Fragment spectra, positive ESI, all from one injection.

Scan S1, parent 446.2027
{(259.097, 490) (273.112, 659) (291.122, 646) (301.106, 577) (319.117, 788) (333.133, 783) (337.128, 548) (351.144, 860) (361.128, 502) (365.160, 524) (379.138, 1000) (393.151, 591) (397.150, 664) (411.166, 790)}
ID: Ion C20H32NO10+, likely [M+NH4]+ of C20H28O10; structure open. RT 6.5 min.
Peaks:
  301.106 C17H17O5+ loss of C3H15NO5
  319.117 C17H19O6+ loss of C3H13NO4
  333.133 C18H21O6+ loss of C2H11NO4
  337.128 C17H21O7+ loss of C3H11NO3
  351.144 C18H23O7+ loss of C2H9NO3
  361.128 C19H21O7+ loss of CH11NO3
  365.160 C19H25O7+ loss of CH7NO3
  379.138 C19H23O8+ loss of CH9NO2
  397.150 C19H25O9+ loss of CH7NO
  411.166 C20H27O9+ loss of H2O + NH3

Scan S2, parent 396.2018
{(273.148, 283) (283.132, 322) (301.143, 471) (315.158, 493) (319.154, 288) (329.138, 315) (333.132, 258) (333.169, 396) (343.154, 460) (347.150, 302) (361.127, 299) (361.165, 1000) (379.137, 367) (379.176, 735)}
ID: Ion C20H30NO7+, likely [M+NH4]+ of C20H26O7; structure open. RT 6.6 min.
Peaks:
  273.148 C17H21O3+ loss of C3H9NO4
  283.132 C18H19O3+ loss of C2H11NO4
  301.143 C18H21O4+ loss of C2H9NO3
  315.158 C19H23O4+ loss of CH7NO3
  319.154 C18H23O5+ loss of C2H7NO2
  329.138 C19H21O5+ loss of CH9NO2
  333.132 C18H21O6+ loss of C2H9NO
  333.169 C19H25O5+ loss of CH5NO2
  343.154 C20H23O5+ loss of 2 H2O + NH3
  347.150 C19H23O6+ loss of CH7NO
  361.165 C20H25O6+ loss of H2O + NH3
  379.176 C20H27O7+ loss of NH3

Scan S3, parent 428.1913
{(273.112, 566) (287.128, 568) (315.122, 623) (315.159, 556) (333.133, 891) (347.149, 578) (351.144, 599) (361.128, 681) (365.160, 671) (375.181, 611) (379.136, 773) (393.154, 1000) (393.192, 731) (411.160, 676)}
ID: Ion C20H30NO9+, likely [M+NH4]+ of C20H26O9; structure open. RT 6.6 min.
Peaks:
  287.128 C17H19O4+ loss of C3H11NO5
  315.122 C18H19O5+ loss of C2H11NO4
  315.159 C19H23O4+ loss of CH7NO5
  333.133 C18H21O6+ loss of C2H9NO3
  347.149 C19H23O6+ loss of CH7NO3
  351.144 C18H23O7+ loss of C2H7NO2
  361.128 C19H21O7+ loss of CH9NO2
  365.160 C19H25O7+ loss of CH5NO2
  393.154 C20H25O8+ loss of H2O + NH3

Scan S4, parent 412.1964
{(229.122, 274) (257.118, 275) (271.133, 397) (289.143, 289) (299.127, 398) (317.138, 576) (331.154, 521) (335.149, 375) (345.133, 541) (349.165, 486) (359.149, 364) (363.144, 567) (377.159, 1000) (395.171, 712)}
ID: Ion C20H30NO8+, likely [M+NH4]+ of C20H26O8; structure open. RT 6.6 min.
Peaks:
  229.122 C15H17O2+ loss of C5H13NO6
  271.133 C17H19O3+ loss of C3H11NO5
  289.143 C17H21O4+ loss of C3H9NO4
  299.127 C18H19O4+ loss of C2H11NO4
  317.138 C18H21O5+ loss of C2H9NO3
  331.154 C19H23O5+ loss of CH7NO3
  335.149 C18H23O6+ loss of C2H7NO2
  345.133 C19H21O6+ loss of CH9NO2
  349.165 C19H25O6+ loss of CH5NO2
  359.149 C20H23O6+ loss of 2 H2O + NH3
  363.144 C19H23O7+ loss of CH7NO
  377.159 C20H25O7+ loss of H2O + NH3
  395.171 C20H27O8+ loss of NH3

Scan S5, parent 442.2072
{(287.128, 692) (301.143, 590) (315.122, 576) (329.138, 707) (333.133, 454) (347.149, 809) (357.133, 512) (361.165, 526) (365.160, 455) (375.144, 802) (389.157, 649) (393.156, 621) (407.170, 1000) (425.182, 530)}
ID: Ion C21H32NO9+, likely [M+NH4]+ of C21H28O9; structure open. RT 6.6 min.
Peaks:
  301.143 C18H21O4+ loss of C3H11NO5
  315.122 C18H19O5+ loss of C3H13NO4
  329.138 C19H21O5+ loss of C2H11NO4
  333.133 C18H21O6+ loss of C3H11NO3
  347.149 C19H23O6+ loss of C2H9NO3
  357.133 C20H21O6+ loss of CH11NO3
  361.165 C20H25O6+ loss of CH7NO3
  365.160 C19H25O7+ loss of C2H7NO2
  375.144 C20H23O7+ loss of CH9NO2
  393.156 C20H25O8+ loss of CH7NO
  407.170 C21H27O8+ loss of H2O + NH3
  425.182 C21H29O9+ loss of NH3

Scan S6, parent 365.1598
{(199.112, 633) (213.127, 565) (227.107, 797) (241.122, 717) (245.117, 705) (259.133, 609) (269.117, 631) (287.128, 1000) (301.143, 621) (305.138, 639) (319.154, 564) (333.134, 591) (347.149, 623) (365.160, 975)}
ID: Ion formula C19H25O7+; adduct and structure open. RT 6.6 min.
Peaks:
  199.112 C14H15O+ loss of C5H10O6
  213.127 C15H17O+ loss of C4H8O6
  227.107 C15H15O2+ loss of C4H10O5
  241.122 C16H17O2+ loss of C3H8O5
  245.117 C15H17O3+ loss of C4H8O4
  259.133 C16H19O3+ loss of C3H6O4
  269.117 C17H17O3+ loss of C2H8O4
  287.128 C17H19O4+ loss of C2H6O3
  301.143 C18H21O4+ loss of CH2O2 + H2O
  305.138 C17H21O5+ loss of C2H4O2
  319.154 C18H23O5+ loss of CH2O2
  333.134 C18H21O6+ loss of CH4O
  347.149 C19H23O6+ loss of H2O
  365.160 C19H25O7+ (precursor)

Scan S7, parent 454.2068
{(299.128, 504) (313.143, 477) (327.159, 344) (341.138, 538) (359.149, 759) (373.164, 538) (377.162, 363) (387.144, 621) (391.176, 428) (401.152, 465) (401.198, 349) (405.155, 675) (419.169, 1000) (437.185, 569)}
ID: Ion C22H32NO9+, likely [M+NH4]+ of C22H28O9; structure open. RT 6.5 min.
Peaks:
  313.143 C19H21O4+ loss of C3H11NO5
  327.159 C20H23O4+ loss of C2H9NO5
  341.138 C20H21O5+ loss of C2H11NO4
  359.149 C20H23O6+ loss of C2H9NO3
  373.164 C21H25O6+ loss of CH7NO3
  387.144 C21H23O7+ loss of CH9NO2
  391.176 C21H27O7+ loss of CH5NO2
  405.155 C21H25O8+ loss of CH7NO
  419.169 C22H27O8+ loss of H2O + NH3

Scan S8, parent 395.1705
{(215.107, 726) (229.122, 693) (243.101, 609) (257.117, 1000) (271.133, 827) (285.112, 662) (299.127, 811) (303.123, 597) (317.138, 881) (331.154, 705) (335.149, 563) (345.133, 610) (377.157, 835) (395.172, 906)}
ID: Ion C20H27O8+, likely [M+H]+ of C20H26O8; structure open. RT 6.5 min.
Peaks:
  215.107 C14H15O2+ loss of C6H12O6
  229.122 C15H17O2+ loss of C5H10O6
  243.101 C15H15O3+ loss of C5H12O5
  257.117 C16H17O3+ loss of C4H10O5
  271.133 C17H19O3+ loss of C3H8O5
  285.112 C17H17O4+ loss of C3H10O4
  299.127 C18H19O4+ loss of C2H8O4
  303.123 C17H19O5+ loss of C3H8O3
  317.138 C18H21O5+ loss of C2H6O3
  331.154 C19H23O5+ loss of CH2O2 + H2O
  335.149 C18H23O6+ loss of C2H4O2
  345.133 C19H21O6+ loss of CH6O2
  395.172 C20H27O8+ (precursor)

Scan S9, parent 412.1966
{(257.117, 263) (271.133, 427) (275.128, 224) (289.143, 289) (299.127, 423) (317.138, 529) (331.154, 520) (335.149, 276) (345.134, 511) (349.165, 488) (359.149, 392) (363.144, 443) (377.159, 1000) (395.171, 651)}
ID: Ion C20H30NO8+, likely [M+NH4]+ of C20H26O8; structure open. RT 6.5 min.
Peaks:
  271.133 C17H19O3+ loss of C3H11NO5
  275.128 C16H19O4+ loss of C4H11NO4
  289.143 C17H21O4+ loss of C3H9NO4
  299.127 C18H19O4+ loss of C2H11NO4
  317.138 C18H21O5+ loss of C2H9NO3
  331.154 C19H23O5+ loss of CH7NO3
  335.149 C18H23O6+ loss of C2H7NO2
  345.134 C19H21O6+ loss of CH9NO2
  349.165 C19H25O6+ loss of CH5NO2
  359.149 C20H23O6+ loss of 2 H2O + NH3
  363.144 C19H23O7+ loss of CH7NO
  377.159 C20H25O7+ loss of H2O + NH3
  395.171 C20H27O8+ loss of NH3

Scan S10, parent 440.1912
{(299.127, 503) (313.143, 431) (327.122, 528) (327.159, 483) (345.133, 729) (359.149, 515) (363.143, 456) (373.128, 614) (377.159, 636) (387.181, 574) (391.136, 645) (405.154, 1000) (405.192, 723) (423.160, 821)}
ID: Ion formula C21H30NO9+; adduct and structure open. RT 6.4 min.
Peaks:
  299.127 C18H19O4+ loss of C3H11NO5
  313.143 C19H21O4+ loss of C2H9NO5
  327.122 C19H19O5+ loss of C2H11NO4
  327.159 C20H23O4+ loss of CH7NO5
  345.133 C19H21O6+ loss of C2H9NO3
  359.149 C20H23O6+ loss of CH7NO3
  363.143 C19H23O7+ loss of C2H7NO2
  373.128 C20H21O7+ loss of CH9NO2
  377.159 C20H25O7+ loss of CH5NO2
  405.154 C21H25O8+ loss of H2O + NH3

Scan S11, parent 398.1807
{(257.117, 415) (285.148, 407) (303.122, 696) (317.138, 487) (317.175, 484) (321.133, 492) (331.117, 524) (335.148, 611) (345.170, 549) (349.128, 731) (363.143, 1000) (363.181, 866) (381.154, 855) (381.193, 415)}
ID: Ion C19H28NO8+, likely [M+NH4]+ of C19H24O8; structure open. RT 6.7 min.
Peaks:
  257.117 C16H17O3+ loss of C3H11NO5
  285.148 C18H21O3+ loss of CH7NO5
  303.122 C17H19O5+ loss of C2H9NO3
  317.138 C18H21O5+ loss of CH7NO3
  321.133 C17H21O6+ loss of C2H7NO2
  331.117 C18H19O6+ loss of CH9NO2
  335.148 C18H23O6+ loss of CH5NO2
  349.128 C18H21O7+ loss of CH7NO
  363.143 C19H23O7+ loss of H2O + NH3
  381.154 C19H25O8+ loss of NH3

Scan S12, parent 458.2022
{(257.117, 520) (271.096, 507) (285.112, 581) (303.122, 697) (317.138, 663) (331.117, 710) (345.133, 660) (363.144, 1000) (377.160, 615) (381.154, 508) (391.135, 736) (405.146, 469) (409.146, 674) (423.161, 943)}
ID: Ion formula C21H32NO10+; adduct and structure open. RT 6.6 min.
Peaks:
  317.138 C18H21O5+ loss of C3H11NO5
  331.117 C18H19O6+ loss of C3H13NO4
  345.133 C19H21O6+ loss of C2H11NO4
  363.144 C19H23O7+ loss of C2H9NO3
  377.160 C20H25O7+ loss of CH7NO3
  381.154 C19H25O8+ loss of C2H7NO2

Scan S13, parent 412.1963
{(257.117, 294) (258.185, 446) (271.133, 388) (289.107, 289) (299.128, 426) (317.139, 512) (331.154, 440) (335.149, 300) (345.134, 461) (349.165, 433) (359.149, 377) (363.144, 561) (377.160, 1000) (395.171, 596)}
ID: Ion formula C20H30NO8+; adduct and structure open. RT 6.7 min.
Peaks:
  258.185 C17H24NO+ loss of C3H6O7
  271.133 C17H19O3+ loss of C3H11NO5
  299.128 C18H19O4+ loss of C2H11NO4
  317.139 C18H21O5+ loss of C2H9NO3
  331.154 C19H23O5+ loss of CH7NO3
  335.149 C18H23O6+ loss of C2H7NO2
  345.134 C19H21O6+ loss of CH9NO2
  349.165 C19H25O6+ loss of CH5NO2
  359.149 C20H23O6+ loss of 2 H2O + NH3
  363.144 C19H23O7+ loss of CH7NO
  377.160 C20H25O7+ loss of H2O + NH3
  395.171 C20H27O8+ loss of NH3

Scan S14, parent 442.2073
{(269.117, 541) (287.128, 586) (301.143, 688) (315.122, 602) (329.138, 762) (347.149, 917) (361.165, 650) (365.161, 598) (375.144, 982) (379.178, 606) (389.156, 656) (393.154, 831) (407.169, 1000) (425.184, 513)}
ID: Ion C21H32NO9+, likely [M+NH4]+ of C21H28O9; structure open. RT 6.7 min.
Peaks:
  301.143 C18H21O4+ loss of C3H11NO5
  315.122 C18H19O5+ loss of C3H13NO4
  329.138 C19H21O5+ loss of C2H11NO4
  347.149 C19H23O6+ loss of C2H9NO3
  361.165 C20H25O6+ loss of CH7NO3
  375.144 C20H23O7+ loss of CH9NO2
  393.154 C20H25O8+ loss of CH7NO
  407.169 C21H27O8+ loss of H2O + NH3

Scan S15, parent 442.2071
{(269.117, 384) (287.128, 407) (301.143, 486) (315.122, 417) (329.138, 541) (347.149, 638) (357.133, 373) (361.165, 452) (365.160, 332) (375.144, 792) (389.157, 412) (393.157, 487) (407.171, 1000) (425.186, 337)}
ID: Ion C21H32NO9+, likely [M+NH4]+ of C21H28O9; structure open. RT 6.5 min.
Peaks:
  301.143 C18H21O4+ loss of C3H11NO5
  315.122 C18H19O5+ loss of C3H13NO4
  329.138 C19H21O5+ loss of C2H11NO4
  347.149 C19H23O6+ loss of C2H9NO3
  357.133 C20H21O6+ loss of CH11NO3
  361.165 C20H25O6+ loss of CH7NO3
  365.160 C19H25O7+ loss of C2H7NO2
  375.144 C20H23O7+ loss of CH9NO2
  407.171 C21H27O8+ loss of H2O + NH3

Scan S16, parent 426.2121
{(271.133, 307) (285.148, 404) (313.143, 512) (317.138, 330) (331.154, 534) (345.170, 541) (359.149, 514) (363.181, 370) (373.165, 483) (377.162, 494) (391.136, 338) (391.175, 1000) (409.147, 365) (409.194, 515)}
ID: Ion C21H32NO8+, likely [M+NH4]+ of C21H28O8; structure open. RT 6.7 min.
Peaks:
  285.148 C18H21O3+ loss of C3H11NO5
  313.143 C19H21O4+ loss of C2H11NO4
  317.138 C18H21O5+ loss of C3H11NO3
  331.154 C19H23O5+ loss of C2H9NO3
  345.170 C20H25O5+ loss of CH7NO3
  359.149 C20H23O6+ loss of CH9NO2
  363.181 C20H27O6+ loss of CH5NO2
  373.165 C21H25O6+ loss of 2 H2O + NH3
  391.175 C21H27O7+ loss of H2O + NH3

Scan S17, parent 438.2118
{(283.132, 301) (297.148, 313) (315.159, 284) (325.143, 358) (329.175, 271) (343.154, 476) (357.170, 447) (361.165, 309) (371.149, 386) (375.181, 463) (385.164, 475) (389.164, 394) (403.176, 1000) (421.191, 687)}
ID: Ion C22H32NO8+, likely [M+NH4]+ of C22H28O8; structure open. Likely class: Prenol lipids. RT 6.7 min.
Peaks:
  297.148 C19H21O3+ loss of C3H11NO5
  315.159 C19H23O4+ loss of C3H9NO4
  325.143 C20H21O4+ loss of C2H11NO4
  329.175 C20H25O4+ loss of C2H7NO4
  343.154 C20H23O5+ loss of C2H9NO3
  357.170 C21H25O5+ loss of CH7NO3
  361.165 C20H25O6+ loss of C2H7NO2
  371.149 C21H23O6+ loss of CH9NO2
  375.181 C21H27O6+ loss of CH5NO2
  385.164 C22H25O6+ loss of 2 H2O + NH3
  403.176 C22H27O7+ loss of H2O + NH3

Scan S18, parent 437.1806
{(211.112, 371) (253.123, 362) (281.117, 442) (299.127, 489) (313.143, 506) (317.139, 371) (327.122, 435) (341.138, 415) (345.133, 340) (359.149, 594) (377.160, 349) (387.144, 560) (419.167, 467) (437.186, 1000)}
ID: No annotation. RT 6.7 min.

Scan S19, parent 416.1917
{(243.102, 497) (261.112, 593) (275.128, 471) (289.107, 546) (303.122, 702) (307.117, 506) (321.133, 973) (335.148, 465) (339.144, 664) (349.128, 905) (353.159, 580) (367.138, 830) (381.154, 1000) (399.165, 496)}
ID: Ion C19H30NO9+, likely [M+NH4]+ of C19H26O9; structure open. RT 6.5 min.
Peaks:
  275.128 C16H19O4+ loss of C3H11NO5
  289.107 C16H17O5+ loss of C3H13NO4
  303.122 C17H19O5+ loss of C2H11NO4
  307.117 C16H19O6+ loss of C3H11NO3
  321.133 C17H21O6+ loss of C2H9NO3
  335.148 C18H23O6+ loss of CH7NO3
  339.144 C17H23O7+ loss of C2H7NO2
  349.128 C18H21O7+ loss of CH9NO2
  353.159 C18H25O7+ loss of CH5NO2
  367.138 C18H23O8+ loss of CH7NO
  381.154 C19H25O8+ loss of H2O + NH3
  399.165 C19H27O9+ loss of NH3

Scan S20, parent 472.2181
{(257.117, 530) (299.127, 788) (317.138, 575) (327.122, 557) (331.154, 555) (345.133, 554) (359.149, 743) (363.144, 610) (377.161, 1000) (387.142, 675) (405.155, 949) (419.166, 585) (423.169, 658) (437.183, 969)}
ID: Ion formula C22H34NO10+; adduct and structure open. RT 6.7 min.
Peaks:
  257.117 C16H17O3+
  327.122 C19H19O5+ loss of C3H15NO5
  331.154 C19H23O5+ loss of C3H11NO5
  345.133 C19H21O6+ loss of C3H13NO4
  359.149 C20H23O6+ loss of C2H11NO4
  363.144 C19H23O7+ loss of C3H11NO3
  377.161 C20H25O7+ loss of C2H9NO3
  405.155 C21H25O8+ loss of CH9NO2

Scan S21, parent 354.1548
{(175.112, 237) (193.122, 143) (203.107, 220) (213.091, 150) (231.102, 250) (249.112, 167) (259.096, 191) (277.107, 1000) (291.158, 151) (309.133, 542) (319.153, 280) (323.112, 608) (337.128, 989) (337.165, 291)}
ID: Ion C17H24NO7+, likely [M+NH4]+ of C17H20O7; structure open. RT 6.6 min.
Peaks:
  175.112 C12H15O+ loss of C5H9NO6
  193.122 C12H17O2+ loss of C5H7NO5
  203.107 C13H15O2+ loss of C4H9NO5
  213.091 C14H13O2+ loss of C3H11NO5
  231.102 C14H15O3+ loss of C3H9NO4
  249.112 C14H17O4+ loss of C3H7NO3
  259.096 C15H15O4+ loss of C2H9NO3
  277.107 C15H17O5+ loss of C2H7NO2
  309.133 C16H21O6+ loss of CH3NO
  323.112 C16H19O7+ loss of CH5N
  337.128 C17H21O7+ loss of NH3

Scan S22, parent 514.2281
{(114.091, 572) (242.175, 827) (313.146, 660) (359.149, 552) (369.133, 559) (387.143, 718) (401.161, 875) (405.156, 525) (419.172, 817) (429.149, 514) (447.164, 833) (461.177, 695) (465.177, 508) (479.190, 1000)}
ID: Ion formula C24H36NO11+; adduct and structure open. RT 6.7 min.
Peaks:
  242.175 C13H24NO3+
  369.133 C21H21O6+ loss of C3H15NO5
  387.143 C21H23O7+ loss of C3H13NO4
  401.161 C22H25O7+ loss of C2H11NO4
  405.156 C21H25O8+ loss of C3H11NO3
  419.172 C22H27O8+ loss of C2H9NO3
  447.164 C23H27O9+ loss of CH9NO2
  465.177 C23H29O10+ loss of CH7NO
  479.190 C24H31O10+ loss of H2O + NH3

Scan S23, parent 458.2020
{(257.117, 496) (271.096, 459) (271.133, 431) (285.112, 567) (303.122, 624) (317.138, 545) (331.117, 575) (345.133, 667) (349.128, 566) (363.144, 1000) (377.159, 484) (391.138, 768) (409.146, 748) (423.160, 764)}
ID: Ion C21H32NO10+, likely [M+NH4]+ of C21H28O10; structure open. RT 6.7 min.
Peaks:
  317.138 C18H21O5+ loss of C3H11NO5
  331.117 C18H19O6+ loss of C3H13NO4
  345.133 C19H21O6+ loss of C2H11NO4
  349.128 C18H21O7+ loss of C3H11NO3
  363.144 C19H23O7+ loss of C2H9NO3
  377.159 C20H25O7+ loss of CH7NO3
  391.138 C20H23O8+ loss of CH9NO2

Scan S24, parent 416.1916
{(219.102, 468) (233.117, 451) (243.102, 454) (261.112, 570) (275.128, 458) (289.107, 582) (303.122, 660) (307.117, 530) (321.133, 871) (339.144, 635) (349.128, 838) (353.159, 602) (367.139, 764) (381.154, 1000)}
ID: Ion C19H30NO9+, likely [M+NH4]+ of C19H26O9; structure open. RT 6.6 min.
Peaks:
  219.102 C13H15O3+ loss of C6H15NO6
  233.117 C14H17O3+ loss of C5H13NO6
  275.128 C16H19O4+ loss of C3H11NO5
  289.107 C16H17O5+ loss of C3H13NO4
  303.122 C17H19O5+ loss of C2H11NO4
  307.117 C16H19O6+ loss of C3H11NO3
  321.133 C17H21O6+ loss of C2H9NO3
  339.144 C17H23O7+ loss of C2H7NO2
  349.128 C18H21O7+ loss of CH9NO2
  353.159 C18H25O7+ loss of CH5NO2
  367.139 C18H23O8+ loss of CH7NO
  381.154 C19H25O8+ loss of H2O + NH3

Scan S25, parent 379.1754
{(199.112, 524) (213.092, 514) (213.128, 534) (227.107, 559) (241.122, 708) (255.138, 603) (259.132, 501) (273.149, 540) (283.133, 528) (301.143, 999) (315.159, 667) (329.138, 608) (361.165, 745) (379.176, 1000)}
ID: Ion formula C20H27O7+; adduct and structure open. RT 6.5 min.
Peaks:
  199.112 C14H15O+ loss of C6H12O6
  213.092 C14H13O2+ loss of C6H14O5
  213.128 C15H17O+ loss of C5H10O6
  227.107 C15H15O2+ loss of C5H12O5
  241.122 C16H17O2+ loss of C4H10O5
  255.138 C17H19O2+ loss of C3H8O5
  259.132 C16H19O3+ loss of C4H8O4
  273.149 C17H21O3+ loss of C3H6O4
  283.133 C18H19O3+ loss of C2H8O4
  301.143 C18H21O4+ loss of C2H6O3
  315.159 C19H23O4+ loss of CH2O2 + H2O
  329.138 C19H21O5+ loss of CH6O2
  361.165 C20H25O6+ loss of H2O
  379.176 C20H27O7+ (precursor)

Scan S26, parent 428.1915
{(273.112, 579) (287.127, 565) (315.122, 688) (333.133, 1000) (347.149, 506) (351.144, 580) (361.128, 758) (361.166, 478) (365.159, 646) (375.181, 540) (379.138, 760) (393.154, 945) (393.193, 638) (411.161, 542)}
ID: Ion C20H30NO9+, likely [M+NH4]+ of C20H26O9; structure open. RT 6.7 min.
Peaks:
  287.127 C17H19O4+ loss of C3H11NO5
  315.122 C18H19O5+ loss of C2H11NO4
  333.133 C18H21O6+ loss of C2H9NO3
  347.149 C19H23O6+ loss of CH7NO3
  351.144 C18H23O7+ loss of C2H7NO2
  361.128 C19H21O7+ loss of CH9NO2
  365.159 C19H25O7+ loss of CH5NO2
  379.138 C19H23O8+ loss of CH7NO
  393.154 C20H25O8+ loss of H2O + NH3

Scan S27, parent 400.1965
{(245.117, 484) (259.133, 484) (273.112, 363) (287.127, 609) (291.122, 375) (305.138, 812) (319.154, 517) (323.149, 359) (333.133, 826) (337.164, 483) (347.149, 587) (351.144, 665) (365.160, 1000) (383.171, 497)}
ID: Ion C19H30NO8+, likely [M+NH4]+ of C19H26O8; structure open. RT 6.6 min.
Peaks:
  259.133 C16H19O3+ loss of C3H11NO5
  273.112 C16H17O4+ loss of C3H13NO4
  287.127 C17H19O4+ loss of C2H11NO4
  291.122 C16H19O5+ loss of C3H11NO3
  305.138 C17H21O5+ loss of C2H9NO3
  319.154 C18H23O5+ loss of CH7NO3
  323.149 C17H23O6+ loss of C2H7NO2
  333.133 C18H21O6+ loss of CH9NO2
  337.164 C18H25O6+ loss of CH5NO2
  347.149 C19H23O6+ loss of 2 H2O + NH3
  351.144 C18H23O7+ loss of CH7NO
  365.160 C19H25O7+ loss of H2O + NH3
  383.171 C19H27O8+ loss of NH3

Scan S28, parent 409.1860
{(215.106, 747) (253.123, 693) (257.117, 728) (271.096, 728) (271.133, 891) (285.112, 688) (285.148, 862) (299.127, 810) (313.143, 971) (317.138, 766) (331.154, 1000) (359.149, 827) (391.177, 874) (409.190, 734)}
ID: Ion C21H29O8+, likely [M+H]+ of C21H28O8; structure open. RT 6.5 min.
Peaks:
  215.106 C14H15O2+ loss of C7H14O6
  257.117 C16H17O3+ loss of C5H12O5
  271.133 C17H19O3+ loss of C4H10O5
  285.148 C18H21O3+ loss of C3H8O5
  299.127 C18H19O4+ loss of C3H10O4
  313.143 C19H21O4+ loss of C2H8O4
  317.138 C18H21O5+ loss of C3H8O3
  331.154 C19H23O5+ loss of C2H6O3
  359.149 C20H23O6+ loss of CH6O2
  409.190 C21H29O8+ (precursor)

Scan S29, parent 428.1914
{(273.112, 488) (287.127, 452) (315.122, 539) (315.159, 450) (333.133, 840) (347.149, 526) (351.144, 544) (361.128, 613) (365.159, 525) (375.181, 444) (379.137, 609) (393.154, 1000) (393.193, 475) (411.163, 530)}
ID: Ion C20H30NO9+, likely [M+NH4]+ of C20H26O9; structure open. RT 6.5 min.
Peaks:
  287.127 C17H19O4+ loss of C3H11NO5
  315.122 C18H19O5+ loss of C2H11NO4
  315.159 C19H23O4+ loss of CH7NO5
  333.133 C18H21O6+ loss of C2H9NO3
  347.149 C19H23O6+ loss of CH7NO3
  351.144 C18H23O7+ loss of C2H7NO2
  361.128 C19H21O7+ loss of CH9NO2
  365.159 C19H25O7+ loss of CH5NO2
  393.154 C20H25O8+ loss of H2O + NH3

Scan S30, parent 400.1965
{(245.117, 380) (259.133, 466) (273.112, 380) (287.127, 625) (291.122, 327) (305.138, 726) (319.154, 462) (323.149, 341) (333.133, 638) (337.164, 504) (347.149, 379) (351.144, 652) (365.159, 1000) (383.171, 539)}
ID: Ion C19H30NO8+, likely [M+NH4]+ of C19H26O8; structure open. RT 6.7 min.
Peaks:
  259.133 C16H19O3+ loss of C3H11NO5
  273.112 C16H17O4+ loss of C3H13NO4
  287.127 C17H19O4+ loss of C2H11NO4
  291.122 C16H19O5+ loss of C3H11NO3
  305.138 C17H21O5+ loss of C2H9NO3
  319.154 C18H23O5+ loss of CH7NO3
  323.149 C17H23O6+ loss of C2H7NO2
  333.133 C18H21O6+ loss of CH9NO2
  337.164 C18H25O6+ loss of CH5NO2
  347.149 C19H23O6+ loss of 2 H2O + NH3
  351.144 C18H23O7+ loss of CH7NO
  365.159 C19H25O7+ loss of H2O + NH3
  383.171 C19H27O8+ loss of NH3

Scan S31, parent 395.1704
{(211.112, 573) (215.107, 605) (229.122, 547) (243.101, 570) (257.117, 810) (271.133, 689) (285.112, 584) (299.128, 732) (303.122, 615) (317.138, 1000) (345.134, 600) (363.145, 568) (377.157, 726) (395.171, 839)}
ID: Ion formula C20H27O8+; adduct and structure open. RT 6.6 min.
Peaks:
  211.112 C15H15O+ loss of C5H12O7
  215.107 C14H15O2+ loss of C6H12O6
  229.122 C15H17O2+ loss of C5H10O6
  243.101 C15H15O3+ loss of C5H12O5
  257.117 C16H17O3+ loss of C4H10O5
  271.133 C17H19O3+ loss of C3H8O5
  285.112 C17H17O4+ loss of C3H10O4
  299.128 C18H19O4+ loss of C2H8O4
  303.122 C17H19O5+ loss of C3H8O3
  317.138 C18H21O5+ loss of C2H6O3
  345.134 C19H21O6+ loss of CH6O2
  363.145 C19H23O7+ loss of CH4O
  395.171 C20H27O8+ (precursor)

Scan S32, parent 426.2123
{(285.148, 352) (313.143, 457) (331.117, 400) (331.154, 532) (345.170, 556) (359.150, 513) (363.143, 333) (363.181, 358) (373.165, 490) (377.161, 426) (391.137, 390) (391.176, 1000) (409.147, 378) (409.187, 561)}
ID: Ion C21H32NO8+, likely [M+NH4]+ of C21H28O8; structure open. RT 6.5 min.
Peaks:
  285.148 C18H21O3+ loss of C3H11NO5
  313.143 C19H21O4+ loss of C2H11NO4
  331.117 C18H19O6+ loss of C3H13NO2
  331.154 C19H23O5+ loss of C2H9NO3
  345.170 C20H25O5+ loss of CH7NO3
  359.150 C20H23O6+ loss of CH9NO2
  363.143 C19H23O7+ loss of C2H9NO
  363.181 C20H27O6+ loss of CH5NO2
  373.165 C21H25O6+ loss of 2 H2O + NH3
  377.161 C20H25O7+ loss of CH7NO
  391.176 C21H27O7+ loss of H2O + NH3
  409.187 C21H29O8+ loss of NH3

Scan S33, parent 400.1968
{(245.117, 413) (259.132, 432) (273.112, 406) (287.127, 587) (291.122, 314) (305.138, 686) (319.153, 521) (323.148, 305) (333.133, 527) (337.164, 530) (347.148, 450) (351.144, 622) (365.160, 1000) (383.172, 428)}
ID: Ion C19H30NO8+, likely [M+NH4]+ of C19H26O8; structure open. RT 6.5 min.
Peaks:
  259.132 C16H19O3+ loss of C3H11NO5
  273.112 C16H17O4+ loss of C3H13NO4
  287.127 C17H19O4+ loss of C2H11NO4
  291.122 C16H19O5+ loss of C3H11NO3
  305.138 C17H21O5+ loss of C2H9NO3
  319.153 C18H23O5+ loss of CH7NO3
  323.148 C17H23O6+ loss of C2H7NO2
  333.133 C18H21O6+ loss of CH9NO2
  337.164 C18H25O6+ loss of CH5NO2
  347.148 C19H23O6+ loss of 2 H2O + NH3
  351.144 C18H23O7+ loss of CH7NO
  365.160 C19H25O7+ loss of H2O + NH3

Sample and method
Source given for the study: environmental samples
Instrument: Q Exactive
Preparation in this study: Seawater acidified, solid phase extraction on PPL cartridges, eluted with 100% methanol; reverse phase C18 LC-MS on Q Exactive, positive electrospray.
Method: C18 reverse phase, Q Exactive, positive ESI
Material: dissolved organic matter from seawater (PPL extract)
Extract: solid phase extraction (PPL), methanol
Title: Lab ETNP 2017 and 2018
